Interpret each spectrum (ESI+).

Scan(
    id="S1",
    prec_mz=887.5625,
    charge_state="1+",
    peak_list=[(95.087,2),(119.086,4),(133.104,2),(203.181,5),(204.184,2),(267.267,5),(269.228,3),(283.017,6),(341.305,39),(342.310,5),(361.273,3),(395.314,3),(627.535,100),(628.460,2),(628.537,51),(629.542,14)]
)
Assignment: C47H84O13P+; most likely C47H83O13P as [M+H]+. No structure assigned. Likely class: Glycerophospholipids. (p = 0.99). Eluted at 7.4 min.
Peak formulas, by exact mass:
  627.535 C41H71O4+
  341.305 C21H41O3+
  283.017 C15H8O4P+
  267.267 C18H35O+

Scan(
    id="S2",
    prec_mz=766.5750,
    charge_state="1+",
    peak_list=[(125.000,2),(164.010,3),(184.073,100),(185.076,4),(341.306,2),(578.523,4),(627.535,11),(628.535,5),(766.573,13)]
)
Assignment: [M+H]+ of PC O-36:5, C44H80NO7P (rule-based lipid annotation). Only the total of carbons and double bonds is known. Eluted at 7.6 min.
Peak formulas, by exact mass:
  766.573 C44H81NO7P+ precursor
  627.535 C41H71O4+

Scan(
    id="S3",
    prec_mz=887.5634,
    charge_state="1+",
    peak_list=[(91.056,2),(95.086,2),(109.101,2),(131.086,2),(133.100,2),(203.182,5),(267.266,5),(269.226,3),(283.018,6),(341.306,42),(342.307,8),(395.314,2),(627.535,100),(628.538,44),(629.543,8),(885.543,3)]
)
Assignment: C47H84O13P+; most likely C47H83O13P as [M+H]+. No structure assigned. Likely class: Glycerophospholipids. (p = 0.99). Eluted at 7.7 min.
Peak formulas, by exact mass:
  627.535 C41H71O4+
  341.306 C21H41O3+
  267.266 C18H35O+

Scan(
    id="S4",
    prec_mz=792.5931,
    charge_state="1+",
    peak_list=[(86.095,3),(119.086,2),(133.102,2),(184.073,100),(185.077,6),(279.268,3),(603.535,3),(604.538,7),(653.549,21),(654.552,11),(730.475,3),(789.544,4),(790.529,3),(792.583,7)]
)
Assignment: Lipid: PC O-38:6 (C46H82NO7P, [M+H]+). Only the total of carbons and double bonds is known. Eluted at 7.7 min.

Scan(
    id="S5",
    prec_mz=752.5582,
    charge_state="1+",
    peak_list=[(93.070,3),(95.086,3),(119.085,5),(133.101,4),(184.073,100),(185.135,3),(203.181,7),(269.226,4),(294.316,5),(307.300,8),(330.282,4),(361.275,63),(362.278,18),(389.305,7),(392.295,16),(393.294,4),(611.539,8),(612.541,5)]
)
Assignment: Composition C43H79NO7P+; not identified further. Likely class: Glycerophospholipids. (p = 0.99). Eluted at 7.9 min.
Peak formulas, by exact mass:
  611.539 C41H71O3+
  392.295 C27H38NO+
  389.305 C25H41O3+
  361.275 C23H37O3+
  307.300 C21H39O+
  294.316 C20H40N+
  269.226 C20H29+
  133.101 C10H13+
  119.085 C9H11+

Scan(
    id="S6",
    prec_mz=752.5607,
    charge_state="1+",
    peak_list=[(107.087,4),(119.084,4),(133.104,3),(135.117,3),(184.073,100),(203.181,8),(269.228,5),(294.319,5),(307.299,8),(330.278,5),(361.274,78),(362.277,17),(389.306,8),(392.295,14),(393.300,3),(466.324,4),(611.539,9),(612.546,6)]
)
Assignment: Composition C43H79NO7P+; not identified further. Likely class: Glycerophospholipids. (p = 0.99). Eluted at 7.9 min.
Peak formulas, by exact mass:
  612.546 C37H75NO3P+
  611.539 C41H71O3+
  392.295 C27H38NO+
  389.306 C25H41O3+
  361.274 C23H37O3+
  330.278 C22H36NO+
  307.299 C21H39O+

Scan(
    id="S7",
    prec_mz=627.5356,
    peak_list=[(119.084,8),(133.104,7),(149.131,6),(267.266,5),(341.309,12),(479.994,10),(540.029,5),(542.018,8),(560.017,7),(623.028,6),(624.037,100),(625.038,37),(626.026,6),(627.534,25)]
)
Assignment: No annotation. Eluted at 7.9 min.

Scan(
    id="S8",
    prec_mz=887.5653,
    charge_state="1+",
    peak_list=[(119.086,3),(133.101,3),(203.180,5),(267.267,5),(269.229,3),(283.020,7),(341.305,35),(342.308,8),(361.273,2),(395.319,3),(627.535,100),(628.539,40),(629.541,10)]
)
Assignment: C47H84O13P+; most likely C47H83O13P as [M+H]+. No structure assigned. Likely class: Glycerophospholipids. (p = 0.99). Eluted at 8.2 min.
Peak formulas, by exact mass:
  627.535 C41H71O4+
  341.305 C21H41O3+
  283.020 C8H12O9P+
  267.267 C18H35O+
  203.180 C15H23+

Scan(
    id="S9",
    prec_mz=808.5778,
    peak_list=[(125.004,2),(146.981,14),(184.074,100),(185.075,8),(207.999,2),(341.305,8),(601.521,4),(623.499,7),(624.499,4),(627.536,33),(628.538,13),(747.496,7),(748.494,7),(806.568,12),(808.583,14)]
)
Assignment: No confident match or formula. Eluted at 8.2 min.

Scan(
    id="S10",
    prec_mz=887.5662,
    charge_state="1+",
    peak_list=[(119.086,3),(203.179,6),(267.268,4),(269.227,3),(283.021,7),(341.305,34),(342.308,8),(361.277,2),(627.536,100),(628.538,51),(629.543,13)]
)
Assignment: C47H84O13P+; most likely C47H83O13P as [M+H]+. No structure assigned. Likely class: Glycerophospholipids. (p = 0.98). Eluted at 8.2 min.
Peak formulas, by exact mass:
  628.538 C41H72O4+•
  627.536 C41H71O4+
  341.305 C21H41O3+
  283.021 C8H12O9P+
  267.268 C18H35O+
  203.179 C15H23+

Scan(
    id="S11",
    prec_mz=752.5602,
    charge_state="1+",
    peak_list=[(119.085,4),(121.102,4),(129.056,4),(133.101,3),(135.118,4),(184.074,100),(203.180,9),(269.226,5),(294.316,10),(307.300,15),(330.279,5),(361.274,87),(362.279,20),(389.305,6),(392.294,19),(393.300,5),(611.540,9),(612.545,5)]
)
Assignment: Composition C43H79NO7P+; not identified further. Likely class: Glycerophospholipids. (p = 0.99). Eluted at 8.4 min.
Peak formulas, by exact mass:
  612.545 C37H75NO3P+
  611.540 C41H71O3+
  389.305 C25H41O3+
  361.274 C23H37O3+
  330.279 C22H36NO+
  307.300 C21H39O+
  294.316 C20H40N+
  269.226 C20H29+
  203.180 C15H23+

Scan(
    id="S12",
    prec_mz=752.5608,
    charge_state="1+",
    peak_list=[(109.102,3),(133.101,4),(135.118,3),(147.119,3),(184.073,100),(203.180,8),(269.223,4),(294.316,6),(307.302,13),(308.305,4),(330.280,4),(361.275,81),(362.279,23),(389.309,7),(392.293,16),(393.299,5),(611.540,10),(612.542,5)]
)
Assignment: Composition C43H79NO7P+; not identified further. Likely class: Glycerophospholipids. (p = 0.99). Eluted at 8.4 min.
Peak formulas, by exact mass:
  611.540 C41H71O3+
  361.275 C23H37O3+
  330.280 C22H36NO+
  294.316 C20H40N+
  203.180 C15H23+
  133.101 C10H13+

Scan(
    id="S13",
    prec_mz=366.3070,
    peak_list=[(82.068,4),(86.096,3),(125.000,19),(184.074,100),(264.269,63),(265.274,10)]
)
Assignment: Not annotated. Eluted at 8.7 min.

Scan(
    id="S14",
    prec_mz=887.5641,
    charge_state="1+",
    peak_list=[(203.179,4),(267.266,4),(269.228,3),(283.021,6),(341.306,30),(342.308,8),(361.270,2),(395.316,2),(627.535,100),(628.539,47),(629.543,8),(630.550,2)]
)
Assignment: C47H84O13P+; most likely C47H83O13P as [M+H]+. No structure assigned. Likely class: Glycerophospholipids. (p = 0.99). Eluted at 8.7 min.
Peak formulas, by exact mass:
  627.535 C41H71O4+
  341.306 C21H41O3+
  283.021 C8H12O9P+
  203.179 C15H23+

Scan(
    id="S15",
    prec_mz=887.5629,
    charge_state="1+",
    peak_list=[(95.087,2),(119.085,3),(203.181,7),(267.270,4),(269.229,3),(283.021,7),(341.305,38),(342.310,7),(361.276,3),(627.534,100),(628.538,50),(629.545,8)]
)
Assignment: C47H84O13P+; most likely C47H83O13P as [M+H]+. No structure assigned. Likely class: Glycerophospholipids. (p = 0.99). Eluted at 8.8 min.
Peak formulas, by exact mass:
  628.538 C41H72O4+•
  627.534 C41H71O4+
  341.305 C21H41O3+
  283.021 C8H12O9P+
  267.270 C18H35O+

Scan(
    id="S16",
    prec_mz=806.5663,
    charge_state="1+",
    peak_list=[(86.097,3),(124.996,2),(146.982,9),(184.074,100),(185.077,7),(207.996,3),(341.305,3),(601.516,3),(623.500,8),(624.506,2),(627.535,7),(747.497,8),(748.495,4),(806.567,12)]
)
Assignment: C46H81NO8P+; most likely C46H80NO8P as [M+H]+. No structure assigned. Likely class: Glycerophospholipids. (p = 0.91). Eluted at 8.8 min.
Peak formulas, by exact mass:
  806.567 C46H81NO8P+ precursor
  747.497 C43H72O8P+ (loss of C3H9N)
  627.535 C41H71O4+

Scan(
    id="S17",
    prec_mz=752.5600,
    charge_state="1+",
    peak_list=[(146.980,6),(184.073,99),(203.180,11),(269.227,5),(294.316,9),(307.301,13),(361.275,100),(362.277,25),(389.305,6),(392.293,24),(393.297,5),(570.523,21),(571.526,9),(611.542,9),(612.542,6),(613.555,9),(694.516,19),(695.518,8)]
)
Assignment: Composition C43H79NO7P+; not identified further. Likely class: Glycerophospholipids. (p = 0.99). Eluted at 8.9 min.
Peak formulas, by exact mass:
  694.516 C40H73NO6P+ (loss of C3H6O)
  613.555 C41H73O3+
  611.542 C41H71O3+
  570.523 C38H68NO2+
  389.305 C25H41O3+
  361.275 C23H37O3+
  307.301 C21H39O+
  294.316 C20H40N+
  269.227 C20H29+
  203.180 C15H23+

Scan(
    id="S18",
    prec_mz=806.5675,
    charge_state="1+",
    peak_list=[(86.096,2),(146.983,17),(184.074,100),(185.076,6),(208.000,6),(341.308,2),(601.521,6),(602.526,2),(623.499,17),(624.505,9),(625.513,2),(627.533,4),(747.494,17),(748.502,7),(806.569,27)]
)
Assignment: C46H81NO8P+; most likely C46H80NO8P as [M+H]+. No structure assigned. Likely class: Glycerophospholipids. (p = 0.94). Eluted at 8.9 min.
Peak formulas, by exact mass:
  806.569 C46H81NO8P+ precursor
  747.494 C43H72O8P+ (loss of C3H9N)
  208.000 C5H7NO6P+

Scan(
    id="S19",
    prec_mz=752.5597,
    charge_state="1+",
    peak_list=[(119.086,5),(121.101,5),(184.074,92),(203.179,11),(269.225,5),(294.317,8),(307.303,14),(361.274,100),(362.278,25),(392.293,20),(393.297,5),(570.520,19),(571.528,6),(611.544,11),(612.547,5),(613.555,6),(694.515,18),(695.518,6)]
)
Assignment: Composition C43H79NO7P+; not identified further. Likely class: Glycerophospholipids. (p = 0.99). Eluted at 8.9 min.
Peak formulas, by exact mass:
  694.515 C40H73NO6P+ (loss of C3H6O)
  613.555 C41H73O3+
  361.274 C23H37O3+
  294.317 C20H40N+
  269.225 C20H29+
  203.179 C15H23+
  121.101 C9H13+
  119.086 C9H11+

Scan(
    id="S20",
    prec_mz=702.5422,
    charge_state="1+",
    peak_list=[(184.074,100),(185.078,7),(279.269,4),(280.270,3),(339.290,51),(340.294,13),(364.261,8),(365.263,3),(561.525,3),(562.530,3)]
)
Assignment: Composition C39H77NO7P+; not identified further. Likely class: Glycerophospholipids. (p = 1.00). Eluted at 9.0 min.
Peak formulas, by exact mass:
  364.261 C18H39NO4P+
  339.290 C21H39O3+

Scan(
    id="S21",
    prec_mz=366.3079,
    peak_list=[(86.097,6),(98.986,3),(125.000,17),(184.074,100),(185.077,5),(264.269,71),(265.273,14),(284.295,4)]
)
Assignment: Unknown. Eluted at 9.0 min.

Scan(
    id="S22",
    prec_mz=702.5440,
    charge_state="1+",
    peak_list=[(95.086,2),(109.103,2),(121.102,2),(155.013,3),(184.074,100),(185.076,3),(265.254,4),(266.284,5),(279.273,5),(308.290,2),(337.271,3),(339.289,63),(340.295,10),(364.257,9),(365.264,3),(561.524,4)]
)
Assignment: Composition C39H77NO7P+; not identified further. Likely class: Glycerophospholipids. (p = 1.00). Eluted at 9.0 min.
Peak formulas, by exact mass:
  561.524 C37H69O3+
  339.289 C21H39O3+
  266.284 C18H36N+

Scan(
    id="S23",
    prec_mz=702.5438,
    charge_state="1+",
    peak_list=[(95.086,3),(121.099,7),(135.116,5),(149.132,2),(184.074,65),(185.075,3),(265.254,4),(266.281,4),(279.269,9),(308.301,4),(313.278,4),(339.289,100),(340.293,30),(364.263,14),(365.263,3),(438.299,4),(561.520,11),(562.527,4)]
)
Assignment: Composition C39H77NO7P+; not identified further. Likely class: Glycerophospholipids. (p = 1.00). Eluted at 9.1 min.
Peak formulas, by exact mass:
  339.289 C21H39O3+
  279.269 C19H35O+
  135.116 C10H15+

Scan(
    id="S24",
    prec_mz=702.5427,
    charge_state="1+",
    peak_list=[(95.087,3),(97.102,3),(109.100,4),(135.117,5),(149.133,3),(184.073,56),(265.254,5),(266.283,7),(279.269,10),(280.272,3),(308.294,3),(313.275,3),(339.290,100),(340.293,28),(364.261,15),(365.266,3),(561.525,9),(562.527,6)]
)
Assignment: Composition C39H77NO7P+; not identified further. Likely class: Glycerophospholipids. (p = 1.00). Eluted at 9.1 min.
Peak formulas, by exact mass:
  561.525 C37H69O3+
  364.261 C18H39NO4P+
  339.290 C21H39O3+
  279.269 C19H35O+
  266.283 C18H36N+
  135.117 C10H15+

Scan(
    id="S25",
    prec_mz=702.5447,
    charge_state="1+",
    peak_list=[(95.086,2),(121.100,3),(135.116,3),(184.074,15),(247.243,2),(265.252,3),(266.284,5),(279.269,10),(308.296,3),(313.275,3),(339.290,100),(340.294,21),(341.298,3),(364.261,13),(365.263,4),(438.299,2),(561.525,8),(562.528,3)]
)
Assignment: Composition C39H77NO7P+; not identified further. Likely class: Glycerophospholipids. (p = 1.00). Eluted at 9.2 min.
Peak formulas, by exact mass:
  561.525 C37H69O3+
  339.290 C21H39O3+
  279.269 C19H35O+
  266.284 C18H36N+

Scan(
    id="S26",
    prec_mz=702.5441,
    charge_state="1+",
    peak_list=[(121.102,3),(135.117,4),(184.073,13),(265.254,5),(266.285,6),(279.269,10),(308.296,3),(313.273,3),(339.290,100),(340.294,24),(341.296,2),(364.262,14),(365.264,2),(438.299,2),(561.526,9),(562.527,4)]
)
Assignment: Composition C39H77NO7P+; not identified further. Likely class: Glycerophospholipids. (p = 1.00). Eluted at 9.2 min.
Peak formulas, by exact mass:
  561.526 C37H69O3+
  339.290 C21H39O3+
  279.269 C19H35O+
  266.285 C18H36N+
  265.254 C18H33O+

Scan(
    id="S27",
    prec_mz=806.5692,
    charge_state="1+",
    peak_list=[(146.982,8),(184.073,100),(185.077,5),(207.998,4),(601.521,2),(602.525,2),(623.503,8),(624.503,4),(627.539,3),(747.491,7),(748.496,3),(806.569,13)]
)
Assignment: C46H81NO8P+; most likely C46H80NO8P as [M+H]+. No structure assigned. Likely class: Glycerophospholipids. (p = 0.95). Eluted at 9.2 min.
Peak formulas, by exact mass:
  806.569 C46H81NO8P+ precursor
  747.491 C43H72O8P+ (loss of C3H9N)

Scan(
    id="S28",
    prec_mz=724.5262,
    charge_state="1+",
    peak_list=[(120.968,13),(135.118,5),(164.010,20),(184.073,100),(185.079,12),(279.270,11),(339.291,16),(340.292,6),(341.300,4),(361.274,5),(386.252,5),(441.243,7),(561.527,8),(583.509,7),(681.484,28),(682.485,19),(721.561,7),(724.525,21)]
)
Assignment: Composition C39H76NNaO7P+; not identified further. Likely class: Glycerophospholipids. Another ion of the same compound would help confirm this. (p = 0.94). Eluted at 9.3 min.
Peak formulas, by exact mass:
  724.525 C39H76NNaO7P+ precursor
  681.484 C37H71NaO7P+ (loss of C2H5N)
  561.527 C37H69O3+
  361.274 C23H37O3+
  339.291 C21H39O3+
  185.079 C7H14NaO4+
  120.968 C2H2O4P+

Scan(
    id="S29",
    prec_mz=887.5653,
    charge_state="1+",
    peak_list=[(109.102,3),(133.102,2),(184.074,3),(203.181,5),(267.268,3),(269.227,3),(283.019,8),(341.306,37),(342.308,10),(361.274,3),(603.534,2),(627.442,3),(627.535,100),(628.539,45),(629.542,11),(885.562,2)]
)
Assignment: C47H84O13P+; most likely C47H83O13P as [M+H]+. No structure assigned. Likely class: Glycerophospholipids. (p = 0.99). Eluted at 9.3 min.
Peak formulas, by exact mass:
  627.535 C41H71O4+
  341.306 C21H41O3+
  283.019 C8H12O9P+

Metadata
Instrument: maXis
Method: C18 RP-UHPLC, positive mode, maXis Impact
Run type: blank
Study: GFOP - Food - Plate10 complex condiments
Tags: Global FoodOmics, GFOP, food, complex, condiment, metabolome
